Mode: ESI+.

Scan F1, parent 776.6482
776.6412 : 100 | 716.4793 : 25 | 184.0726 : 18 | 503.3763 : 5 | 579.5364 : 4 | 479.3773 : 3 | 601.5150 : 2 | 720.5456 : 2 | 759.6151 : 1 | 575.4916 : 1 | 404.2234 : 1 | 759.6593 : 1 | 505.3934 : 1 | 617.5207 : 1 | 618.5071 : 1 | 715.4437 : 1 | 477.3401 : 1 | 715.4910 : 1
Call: ether phosphatidylcholine; PC O-36:0; C44H90NO7P; [M+H]+. Elutes at 8.0 min.
Peak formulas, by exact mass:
184.0726: C5H15NO4P+
579.5364: C37H71O4+ loss of C7H20NO3P

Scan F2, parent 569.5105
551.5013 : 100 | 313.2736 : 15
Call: Best formula C35H68O5 as [M+H]+; not identified further. Elutes at 8.0 min.
Peak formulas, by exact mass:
313.2736: C19H37O3+
551.5013: C35H67O4+ loss of H2O

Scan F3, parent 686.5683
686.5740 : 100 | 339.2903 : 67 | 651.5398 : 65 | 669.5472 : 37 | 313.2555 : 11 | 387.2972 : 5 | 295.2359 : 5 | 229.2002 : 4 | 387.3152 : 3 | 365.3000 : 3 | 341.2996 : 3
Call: Tentative composition C43H76NO5+. Elutes at 7.9 min.
Peak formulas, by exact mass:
339.2903: C21H39O3+
651.5398: C43H71O4+ loss of H2O + NH3
669.5472: C43H73O5+ loss of NH3
686.5740: precursor

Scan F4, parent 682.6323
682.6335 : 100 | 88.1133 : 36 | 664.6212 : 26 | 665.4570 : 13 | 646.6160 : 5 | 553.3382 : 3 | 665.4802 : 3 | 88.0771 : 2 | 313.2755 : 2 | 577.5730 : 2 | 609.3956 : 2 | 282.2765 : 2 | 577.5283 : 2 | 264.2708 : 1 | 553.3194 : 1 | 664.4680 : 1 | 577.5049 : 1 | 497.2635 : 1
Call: Likely formula C42H83NO5 ([M+H]+, ion C42H84NO5+). Likely class: Sphingolipids. Confidence 0.95. Elutes at 8.0 min.
Peak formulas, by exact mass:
88.1133: C5H14N+
313.2755: C19H37O3+
646.6160: C42H80NO3+ loss of 2 H2O
664.6212: C42H82NO4+ loss of H2O
682.6335: precursor

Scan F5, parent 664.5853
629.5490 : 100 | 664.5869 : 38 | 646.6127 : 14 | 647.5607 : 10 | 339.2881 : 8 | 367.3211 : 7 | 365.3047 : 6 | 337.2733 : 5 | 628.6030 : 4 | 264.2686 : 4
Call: Likely formula C41H74O5 ([M+NH4]+, ion C41H78NO5+). Likely class: Glycerolipids. Confidence 0.98. Elutes at 8.2 min.
Peak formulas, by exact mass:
337.2733: C21H37O3+
339.2881: C21H39O3+
365.3047: C23H41O3+
367.3211: C23H43O3+
629.5490: C41H73O4+ loss of H2O + NH3
647.5607: C41H75O5+ loss of NH3
664.5869: precursor

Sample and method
Study organism: Homo sapiens
Project: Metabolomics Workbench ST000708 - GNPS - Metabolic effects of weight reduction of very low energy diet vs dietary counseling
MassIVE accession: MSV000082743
